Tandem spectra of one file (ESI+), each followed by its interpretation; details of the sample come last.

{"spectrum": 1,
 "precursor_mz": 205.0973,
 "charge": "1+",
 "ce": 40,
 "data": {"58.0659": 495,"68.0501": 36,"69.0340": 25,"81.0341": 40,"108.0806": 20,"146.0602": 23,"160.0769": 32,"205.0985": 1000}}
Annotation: Composition C11H13N2O2+; not identified further. tR 0.1 min.
Assigned peaks: 205.0985: C11H13N2O2+ precursor; 160.0769: C10H10NO+ loss of CH3NO; 146.0602: C9H8NO+ loss of C2H5NO; 108.0806: C7H10N+ loss of C4H3NO2; 81.0341: C5H5O+; 69.0340: C4H5O+; 68.0501: C4H6N+; 58.0659: C3H8N+

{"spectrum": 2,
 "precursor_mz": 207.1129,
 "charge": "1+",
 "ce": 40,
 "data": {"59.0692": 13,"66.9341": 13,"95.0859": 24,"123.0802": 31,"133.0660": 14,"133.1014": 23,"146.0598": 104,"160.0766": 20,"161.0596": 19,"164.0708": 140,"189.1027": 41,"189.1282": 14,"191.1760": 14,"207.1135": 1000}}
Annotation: Ion C11H15N2O2+, likely [M+H]+ of C11H14N2O2; structure open. tR 0.1 min.
Assigned peaks: 207.1135: C11H15N2O2+ precursor; 189.1027: C11H13N2O+ loss of H2O; 164.0708: C9H10NO2+ loss of C2H5N; 161.0596: C10H9O2+ loss of CH6N2; 160.0766: C10H10NO+ loss of CH5NO; 146.0598: C9H8NO+ loss of C2H7NO; 133.1014: C10H13+ loss of CH2N2O2; 133.0660: C9H9O+ loss of C2H6N2O; 123.0802: C8H11O+ loss of C3H4N2O; 95.0859: C7H11+

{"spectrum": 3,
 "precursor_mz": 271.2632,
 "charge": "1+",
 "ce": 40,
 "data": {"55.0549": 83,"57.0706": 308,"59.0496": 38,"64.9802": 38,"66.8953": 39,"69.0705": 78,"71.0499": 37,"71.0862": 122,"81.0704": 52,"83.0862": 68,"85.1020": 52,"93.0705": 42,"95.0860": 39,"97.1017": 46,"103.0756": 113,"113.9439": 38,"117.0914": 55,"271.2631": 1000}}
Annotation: Ion C17H35O2+, likely [M+H]+ of C17H34O2; structure open. Likely class: Fatty Acyls. tR 0.1 min.
Chance of each structure for C17H34O2 [M+H]+: Methyl hexadecanoate, CCCCCCCCCCCCCCCC(=O)OC, p=24%; not listed, p=76%
Assigned peaks: 271.2631: C17H35O2+ precursor; 117.0914: C6H13O2+; 103.0756: C5H11O2+; 97.1017: C7H13+; 95.0860: C7H11+; 93.0705: C7H9+; 85.1020: C6H13+; 83.0862: C6H11+; 81.0704: C6H9+; 71.0862: C5H11+; 71.0499: C4H7O+; 69.0705: C5H9+; 59.0496: C3H7O+; 57.0706: C4H9+; 55.0549: C4H7+

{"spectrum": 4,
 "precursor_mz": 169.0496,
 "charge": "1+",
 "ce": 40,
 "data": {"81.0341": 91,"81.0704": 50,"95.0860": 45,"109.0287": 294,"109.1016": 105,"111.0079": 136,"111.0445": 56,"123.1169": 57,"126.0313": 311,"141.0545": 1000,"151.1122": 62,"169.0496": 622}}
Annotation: Composition C8H9O4+; not identified further. tR 0.1 min.
Assigned peaks: 169.0496: C8H9O4+ precursor; 141.0545: C7H9O3+ loss of CO; 126.0313: C6H6O3+•; 111.0445: C6H7O2+ loss of C2H2O2; 111.0079: C5H3O3+ loss of C3H6O; 109.0287: C6H5O2+ loss of C2H4O2; 81.0704: C6H9+ loss of C2O4; 81.0341: C5H5O+ loss of C3H4O3

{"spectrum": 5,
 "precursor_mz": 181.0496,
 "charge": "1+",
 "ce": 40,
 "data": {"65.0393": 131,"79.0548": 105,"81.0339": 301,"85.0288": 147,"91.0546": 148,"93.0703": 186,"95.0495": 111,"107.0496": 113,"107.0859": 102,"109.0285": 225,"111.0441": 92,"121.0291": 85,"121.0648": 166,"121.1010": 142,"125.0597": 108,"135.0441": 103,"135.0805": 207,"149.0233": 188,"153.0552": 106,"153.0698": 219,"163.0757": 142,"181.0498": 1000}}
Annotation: Composition C9H9O4+; not identified further. tR 0.1 min.
Assigned peaks: 181.0498: C9H9O4+ precursor; 153.0552: C8H9O3+ loss of CO; 149.0233: C8H5O3+ loss of CH4O; 135.0441: C8H7O2+ loss of CH2O2; 125.0597: C7H9O2+ loss of C2O2; 121.0291: C7H5O2+ loss of C2H4O2; 111.0441: C6H7O2+ loss of C3H2O2; 109.0285: C6H5O2+ loss of C3H4O2; 107.0496: C7H7O+ loss of C2H2O3; 95.0495: C6H7O+ loss of C3H2O3; 93.0703: C7H9+ loss of C2O4; 91.0546: C7H7+ loss of C2H2O4; 85.0288: C4H5O2+ loss of C5H4O2; 81.0339: C5H5O+; 79.0548: C6H7+; 65.0393: C5H5+

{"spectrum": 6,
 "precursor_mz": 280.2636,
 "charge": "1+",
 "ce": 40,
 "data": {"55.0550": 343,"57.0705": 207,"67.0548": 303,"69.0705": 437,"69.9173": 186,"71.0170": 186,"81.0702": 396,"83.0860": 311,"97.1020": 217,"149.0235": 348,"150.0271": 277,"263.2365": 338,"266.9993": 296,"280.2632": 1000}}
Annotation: Composition C18H34NO+; not identified further. tR 0.1 min.
Assigned peaks: 280.2632: C18H34NO+ precursor; 97.1020: C7H13+; 83.0860: C6H11+; 81.0702: C6H9+; 69.0705: C5H9+; 67.0548: C5H7+; 57.0705: C4H9+; 55.0550: C4H7+

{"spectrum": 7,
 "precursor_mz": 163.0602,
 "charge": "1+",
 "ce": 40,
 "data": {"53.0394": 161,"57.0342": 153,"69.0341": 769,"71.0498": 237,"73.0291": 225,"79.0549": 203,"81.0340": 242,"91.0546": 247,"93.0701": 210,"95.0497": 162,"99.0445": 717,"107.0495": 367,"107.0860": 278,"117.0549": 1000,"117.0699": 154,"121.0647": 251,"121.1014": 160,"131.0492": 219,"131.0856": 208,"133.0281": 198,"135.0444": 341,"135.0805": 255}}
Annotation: Composition C6H11O5+; not identified further. tR 0.1 min.
Assigned peaks: 117.0549: C5H9O3+ loss of CH2O2; 99.0445: C5H7O2+ loss of CH2O2 + H2O; 81.0340: C5H5O+ loss of CH6O4; 73.0291: C3H5O2+ loss of C3H6O3; 71.0498: C4H7O+ loss of C2H4O4; 69.0341: C4H5O+ loss of C2H6O4; 57.0342: C3H5O+; 53.0394: C4H5+

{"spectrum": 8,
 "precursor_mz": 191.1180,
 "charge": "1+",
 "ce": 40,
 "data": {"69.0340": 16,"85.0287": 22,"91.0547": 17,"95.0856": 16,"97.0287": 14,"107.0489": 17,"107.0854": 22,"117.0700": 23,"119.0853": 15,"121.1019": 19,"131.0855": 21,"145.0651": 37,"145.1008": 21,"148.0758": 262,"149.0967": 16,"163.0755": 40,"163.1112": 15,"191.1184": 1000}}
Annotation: Composition C11H15N2O+; not identified further. May be an in-source fragment. tR 0.1 min.
Assigned peaks: 191.1184: C11H15N2O+ precursor; 149.0967: C10H13O+ loss of CH2N2; 148.0758: C9H10NO+ loss of C2H5N; 145.0651: C10H9O+ loss of CH6N2; 131.0855: C10H11+ loss of CH4N2O; 121.1019: C9H13+ loss of C2H2N2O; 119.0853: C9H11+ loss of C2H4N2O; 117.0700: C9H9+ loss of C2H6N2O; 107.0854: C8H11+ loss of C3H4N2O; 107.0489: C7H7O+ loss of C4H8N2; 95.0856: C7H11+ loss of C4H4N2O; 91.0547: C7H7+; 69.0340: C4H5O+

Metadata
Organism: Triticum aestivum
MS platform: Thermo Q Exactive HF-X Orbitrap
Sample: strain: Zhoumai 22; material: grain; extract: 80% methanol; method: positive polarity, C18; chromatography: Reversed phase; Thermo Hypersil GOLD C18 (100 x 2.1mm, 1.9um); cultivar: ZM22
Study: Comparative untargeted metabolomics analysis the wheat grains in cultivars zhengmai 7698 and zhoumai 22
